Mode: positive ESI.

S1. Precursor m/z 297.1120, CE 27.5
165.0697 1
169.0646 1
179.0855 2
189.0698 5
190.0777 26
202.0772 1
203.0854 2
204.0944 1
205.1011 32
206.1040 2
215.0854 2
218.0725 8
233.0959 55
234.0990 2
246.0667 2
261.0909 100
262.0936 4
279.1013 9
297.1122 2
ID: Composition C18H17O4+; not identified further.

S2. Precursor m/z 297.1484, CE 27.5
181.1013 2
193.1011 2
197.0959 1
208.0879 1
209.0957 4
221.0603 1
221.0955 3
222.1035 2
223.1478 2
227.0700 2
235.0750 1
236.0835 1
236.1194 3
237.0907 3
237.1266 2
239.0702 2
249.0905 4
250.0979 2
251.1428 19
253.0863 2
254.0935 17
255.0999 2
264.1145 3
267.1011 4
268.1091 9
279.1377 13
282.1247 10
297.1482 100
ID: C19H21O3+; most likely C19H20O3 as [M+H]+. No structure assigned. Class: Prenol lipids.
Structure candidates for C19H20O3 [M+H]+, most likely first: Cryptotanshinone, C=C1COc2c1c(O)c(O)c1c3c(ccc21)C(C)(C)CCC3: 0.12; none of these: 0.88

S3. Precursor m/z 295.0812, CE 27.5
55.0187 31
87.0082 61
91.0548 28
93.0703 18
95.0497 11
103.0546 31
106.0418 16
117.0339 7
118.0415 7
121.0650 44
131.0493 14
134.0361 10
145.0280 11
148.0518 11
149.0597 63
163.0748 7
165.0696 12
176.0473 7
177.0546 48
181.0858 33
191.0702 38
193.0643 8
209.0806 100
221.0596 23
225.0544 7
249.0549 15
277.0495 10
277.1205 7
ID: C14H15O7+; most likely C14H14O7 as [M+H]+. No structure assigned.
Structure candidates for C14H14O7 [M+H]+, most likely first: COc1cc(C=CC=O)cc(OC)c1OC(=O)CC(=O)O (in silico): 0.12; none of these: 0.88

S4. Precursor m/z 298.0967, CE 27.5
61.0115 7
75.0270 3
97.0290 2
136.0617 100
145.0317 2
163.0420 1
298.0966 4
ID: [M+H]+, C11H15N5O3S, CSCC1OC(n2cnc3c(N)ncnc32)C(O)C1O, 5'-methylthioadenosine [level 2]. Class: Nucleosides, nucleotides, and analogues / 5-deoxyribonucleosides. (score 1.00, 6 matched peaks).

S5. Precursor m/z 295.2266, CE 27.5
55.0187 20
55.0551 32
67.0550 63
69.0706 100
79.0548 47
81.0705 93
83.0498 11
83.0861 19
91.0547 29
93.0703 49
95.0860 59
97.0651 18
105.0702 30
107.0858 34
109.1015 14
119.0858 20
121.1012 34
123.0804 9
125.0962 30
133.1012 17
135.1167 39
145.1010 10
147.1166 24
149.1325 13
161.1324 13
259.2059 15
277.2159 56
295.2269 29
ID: Composition C18H31O3+; not identified further.

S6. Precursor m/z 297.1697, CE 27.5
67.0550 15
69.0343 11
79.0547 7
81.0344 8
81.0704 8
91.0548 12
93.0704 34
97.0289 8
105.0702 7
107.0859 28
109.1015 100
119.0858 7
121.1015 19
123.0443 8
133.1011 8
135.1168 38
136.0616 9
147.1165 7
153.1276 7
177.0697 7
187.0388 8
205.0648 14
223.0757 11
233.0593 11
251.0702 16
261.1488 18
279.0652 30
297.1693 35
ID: Composition C16H25O5+; not identified further.

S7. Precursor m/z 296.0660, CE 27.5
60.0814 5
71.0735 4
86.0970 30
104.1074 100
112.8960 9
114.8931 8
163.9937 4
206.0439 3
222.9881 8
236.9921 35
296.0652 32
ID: Glycero-3-phosphocholine, C[N+](C)(C)CCOP(=O)([O-])OCC(O)CO; C8H20NO6P, [M+K]+. No standard was run. Class: Glycerophospholipids.
Structure candidates for C8H20NO6P [M+K]+, most likely first: Glycero-3-phosphocholine, C[N+](C)(C)CCOP(=O)([O-])OCC(O)CO: 0.93; none of these: 0.07

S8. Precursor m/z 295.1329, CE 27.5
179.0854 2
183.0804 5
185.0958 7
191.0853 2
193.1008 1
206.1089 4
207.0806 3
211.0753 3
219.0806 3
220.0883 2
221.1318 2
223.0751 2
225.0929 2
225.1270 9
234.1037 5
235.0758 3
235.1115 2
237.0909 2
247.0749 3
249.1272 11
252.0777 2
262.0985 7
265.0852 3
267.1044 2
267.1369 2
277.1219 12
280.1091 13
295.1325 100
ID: C19H19O3+; most likely C19H18O3 as [M+H]+. No structure assigned. Class: Prenol lipids.
Structure candidates for C19H18O3 [M+H]+, most likely first: Cc1coc2c1C(O)C(=O)c1c-2ccc2c1C=CCC2(C)C (in silico): 0.12; none of these: 0.88

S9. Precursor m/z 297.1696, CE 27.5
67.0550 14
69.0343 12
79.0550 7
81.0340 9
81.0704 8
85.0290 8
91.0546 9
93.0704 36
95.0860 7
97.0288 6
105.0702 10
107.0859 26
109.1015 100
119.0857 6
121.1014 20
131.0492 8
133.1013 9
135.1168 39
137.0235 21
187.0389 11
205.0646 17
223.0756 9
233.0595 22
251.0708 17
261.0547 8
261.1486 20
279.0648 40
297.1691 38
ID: Composition C16H25O5+; not identified further.

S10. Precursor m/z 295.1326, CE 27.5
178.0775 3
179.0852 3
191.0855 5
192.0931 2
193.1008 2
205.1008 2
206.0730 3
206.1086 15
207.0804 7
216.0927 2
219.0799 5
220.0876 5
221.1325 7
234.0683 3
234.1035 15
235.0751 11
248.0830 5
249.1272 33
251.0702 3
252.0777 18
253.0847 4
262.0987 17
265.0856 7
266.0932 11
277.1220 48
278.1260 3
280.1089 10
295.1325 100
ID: C19H19O3+; most likely C19H18O3 as [M+H]+. No structure assigned. Class: Prenol lipids.
Structure candidates for C19H18O3 [M+H]+, most likely first: Cc1coc2c1C(O)C(=O)c1c-2ccc2c1C=CCC2(C)C (in silico): 0.12; none of these: 0.88

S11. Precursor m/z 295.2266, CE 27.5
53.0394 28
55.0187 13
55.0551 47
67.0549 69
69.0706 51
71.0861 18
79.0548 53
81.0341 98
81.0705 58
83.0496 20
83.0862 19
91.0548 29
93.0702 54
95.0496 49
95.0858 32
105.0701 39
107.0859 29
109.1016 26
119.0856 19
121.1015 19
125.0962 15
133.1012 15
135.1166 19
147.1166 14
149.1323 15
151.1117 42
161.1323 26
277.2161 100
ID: Composition C18H31O3+; not identified further.

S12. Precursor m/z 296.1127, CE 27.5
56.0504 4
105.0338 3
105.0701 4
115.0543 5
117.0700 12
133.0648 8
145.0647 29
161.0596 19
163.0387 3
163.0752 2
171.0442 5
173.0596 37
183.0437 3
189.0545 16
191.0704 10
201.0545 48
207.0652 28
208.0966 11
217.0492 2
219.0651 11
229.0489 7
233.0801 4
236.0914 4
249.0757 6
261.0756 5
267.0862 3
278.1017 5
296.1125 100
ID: C14H18NO6+; most likely C14H17NO6 as [M+H]+. No structure assigned.

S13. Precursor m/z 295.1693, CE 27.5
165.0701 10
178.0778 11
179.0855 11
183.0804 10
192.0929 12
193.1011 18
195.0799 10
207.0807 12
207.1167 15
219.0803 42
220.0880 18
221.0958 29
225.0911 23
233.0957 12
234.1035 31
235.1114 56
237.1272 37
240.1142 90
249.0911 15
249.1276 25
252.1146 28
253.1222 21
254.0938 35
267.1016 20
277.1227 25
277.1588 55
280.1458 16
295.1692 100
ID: Composition C20H23O2+; not identified further.

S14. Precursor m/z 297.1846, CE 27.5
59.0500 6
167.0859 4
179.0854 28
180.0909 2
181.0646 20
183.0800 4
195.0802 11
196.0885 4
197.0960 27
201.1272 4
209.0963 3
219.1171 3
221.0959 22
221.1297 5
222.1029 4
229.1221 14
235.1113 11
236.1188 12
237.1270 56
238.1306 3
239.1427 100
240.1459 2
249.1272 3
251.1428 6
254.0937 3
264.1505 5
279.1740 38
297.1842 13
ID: Composition C20H25O2+; not identified further.

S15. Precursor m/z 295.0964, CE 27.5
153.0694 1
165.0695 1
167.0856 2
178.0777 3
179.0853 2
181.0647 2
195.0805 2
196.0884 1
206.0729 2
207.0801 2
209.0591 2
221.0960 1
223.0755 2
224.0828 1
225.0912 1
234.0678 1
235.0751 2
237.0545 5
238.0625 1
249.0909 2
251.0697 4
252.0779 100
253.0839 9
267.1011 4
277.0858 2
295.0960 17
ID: C18H15O4+; most likely C18H14O4 as [M+H]+. No structure assigned.

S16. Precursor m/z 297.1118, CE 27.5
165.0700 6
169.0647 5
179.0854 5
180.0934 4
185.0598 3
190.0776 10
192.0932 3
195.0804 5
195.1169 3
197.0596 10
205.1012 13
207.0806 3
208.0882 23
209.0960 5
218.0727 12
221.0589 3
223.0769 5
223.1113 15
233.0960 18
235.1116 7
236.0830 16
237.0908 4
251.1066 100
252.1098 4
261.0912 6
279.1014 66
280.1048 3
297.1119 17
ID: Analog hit: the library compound | C=C1COc2c1c(O)c(O)c1c2ccc2c(C)cccc21 | [M+H]+ | delta +18.0106 | +H2O. (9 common, 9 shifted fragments) That gives C18H17O4+. The link is tentative. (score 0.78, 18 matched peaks).

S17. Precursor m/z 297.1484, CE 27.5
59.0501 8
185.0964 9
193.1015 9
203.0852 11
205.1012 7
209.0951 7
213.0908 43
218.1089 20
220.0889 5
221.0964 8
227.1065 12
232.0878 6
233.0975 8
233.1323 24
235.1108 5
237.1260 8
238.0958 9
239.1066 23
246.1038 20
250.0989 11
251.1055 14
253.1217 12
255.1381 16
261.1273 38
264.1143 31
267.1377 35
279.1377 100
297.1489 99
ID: Composition C19H21O3+; not identified further.

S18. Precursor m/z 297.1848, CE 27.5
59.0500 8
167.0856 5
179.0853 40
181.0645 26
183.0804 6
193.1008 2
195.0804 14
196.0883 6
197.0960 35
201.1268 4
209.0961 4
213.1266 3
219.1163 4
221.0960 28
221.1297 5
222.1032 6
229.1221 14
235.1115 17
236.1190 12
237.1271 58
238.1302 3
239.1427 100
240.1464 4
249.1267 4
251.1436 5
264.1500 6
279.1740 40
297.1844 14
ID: Composition C20H25O2+; not identified further.

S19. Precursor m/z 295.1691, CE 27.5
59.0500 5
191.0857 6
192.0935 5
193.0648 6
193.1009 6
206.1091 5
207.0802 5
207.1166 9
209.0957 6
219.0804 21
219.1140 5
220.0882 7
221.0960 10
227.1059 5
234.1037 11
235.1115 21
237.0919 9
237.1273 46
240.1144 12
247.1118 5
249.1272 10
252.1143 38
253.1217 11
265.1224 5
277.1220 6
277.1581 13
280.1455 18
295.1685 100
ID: Composition C20H23O2+; not identified further.

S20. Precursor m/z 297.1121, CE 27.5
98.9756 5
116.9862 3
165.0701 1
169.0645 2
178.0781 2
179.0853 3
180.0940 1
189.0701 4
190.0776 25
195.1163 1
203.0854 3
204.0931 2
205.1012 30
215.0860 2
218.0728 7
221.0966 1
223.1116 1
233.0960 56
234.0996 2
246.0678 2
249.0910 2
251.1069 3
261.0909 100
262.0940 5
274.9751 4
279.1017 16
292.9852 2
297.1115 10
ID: Composition C18H17O4+; not identified further.

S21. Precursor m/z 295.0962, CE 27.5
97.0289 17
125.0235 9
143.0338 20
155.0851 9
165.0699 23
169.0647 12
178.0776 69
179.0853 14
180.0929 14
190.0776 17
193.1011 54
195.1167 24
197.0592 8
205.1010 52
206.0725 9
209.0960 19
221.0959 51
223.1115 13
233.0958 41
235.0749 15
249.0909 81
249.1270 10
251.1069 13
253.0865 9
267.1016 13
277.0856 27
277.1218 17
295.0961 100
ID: Composition C18H15O4+; not identified further.

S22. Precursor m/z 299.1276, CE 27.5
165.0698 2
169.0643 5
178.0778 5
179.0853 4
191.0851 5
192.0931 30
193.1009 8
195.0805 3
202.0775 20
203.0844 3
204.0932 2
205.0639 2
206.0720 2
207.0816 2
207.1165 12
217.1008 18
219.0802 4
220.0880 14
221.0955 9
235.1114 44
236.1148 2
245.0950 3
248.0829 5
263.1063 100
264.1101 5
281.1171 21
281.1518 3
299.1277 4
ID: C18H19O4+; most likely C18H18O4 as [M+H]+. No structure assigned.
Structure candidates for C18H18O4 [M+H]+, most likely first: CC1=COC2c3ccc4c(c3C(=O)C(=O)C12)CCCC4(C)O: 0.14; none of these: 0.86
